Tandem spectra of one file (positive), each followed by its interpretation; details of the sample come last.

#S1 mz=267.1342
267.134 378 C13H19N2O4+ (precursor)
250.119 37
250.107 36
249.124 59 C13H17N2O3+ (H2O lost)
240.123 44
227.079 39
226.155 67
222.076 56
221.128 93 C12H17N2O2+ (CH2O2 lost)
209.129 121
176.107 56 C11H14NO+ (C2H5NO3 lost)
167.090 51
166.087 605 C9H12NO2+
139.087 158
122.072 64
121.084 36
120.081 323 C8H10N+
98.097 37
96.045 154
74.060 999 C3H8NO+
70.066 37 C4H8N+
56.050 92 C3H6N+
-> Level 3: C13H18N2O4 | [M+H]+ | H-Thr-Phe-OH or isomer | C(=O)(NC(Cc1ccccc1)C(=O)O)C(N)C(C)O. (Carboxylic acids and derivatives). Eluted at 1.1 min.

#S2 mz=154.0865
154.086 673 C8H12NO2+ (precursor)
137.060 146 C8H9O2+ (NH3 lost)
136.076 184 C8H10NO+ (H2O lost)
130.017 150
126.092 157 C7H12NO+ (CO lost)
126.055 142 C6H8NO2+ (C2H4 lost)
113.964 268
112.076 999 C6H10NO+ (C2H2O lost)
111.081 148 C7H11O+ (HNCO lost)
111.044 122 C6H7O2+ (C2H5N lost)
109.101 230
109.065 377 C7H9O+ (CH3NO lost)
99.044 204 C5H7O2+ (C3H5N lost)
97.065 264 C6H9O+ (C2H3NO lost)
95.086 280 C7H11+ (CHNO2 lost)
95.049 374 C6H7O+ (C2H5NO lost)
94.065 556 C6H8N+ (C2H4O2 lost)
93.070 271 C7H9+ (CH3NO2 lost)
87.044 152 C4H7O2+ (C4H5N lost)
85.028 120 C4H5O2+ (C4H7N lost)
81.070 163 C6H9+ (C2H3NO2 lost)
67.055 171 C5H7+ (C3H5NO2 lost)
-> Ion formula C8H12NO2+; adduct and structure open. Estimated probability 0.99. Eluted at 1.2 min.

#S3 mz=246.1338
246.134 345 C11H20NO5+ (precursor)
228.123 172 C11H18NO4+ (H2O lost)
200.093 42 C9H14NO4+ (C2H6O lost)
187.097 47 C9H15O4+ (C2H5NO lost)
182.118 114 C10H16NO2+ (CH2O2 + H2O lost)
151.076 102 C9H11O2+ (C2H9NO3 lost)
135.085 77
134.082 999 C5H12NO3+
117.055 103 C5H9O3+
113.060 579 C6H9O2+
112.076 109 C6H10NO+
99.044 95 C5H7O2+
96.045 44 C5H6NO+
95.049 175 C6H7O+
91.891 43
88.076 93 C4H10NO+
86.060 53 C4H8NO+
85.065 75 C5H9O+
81.034 194 C5H5O+
71.050 443 C4H7O+
70.066 72 C4H8N+
67.055 61 C5H7+
-> C11H20NO5+; most likely C11H19NO5 as [M+H]+. No structure assigned. Estimated probability 0.93. Eluted at 1.2 min.
Possible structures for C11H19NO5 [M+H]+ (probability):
- 0.16 CC(=CC(=O)NCCCC(O)C(=O)O)CCO (in silico)
- 0.84 not listed

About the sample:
Organism or sample type: Homo sapiens
Instrument: Q Exactive
Study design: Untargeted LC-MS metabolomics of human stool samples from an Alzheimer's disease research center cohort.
Sample: material: stool
Project: U19 Stanford ADRC Samples
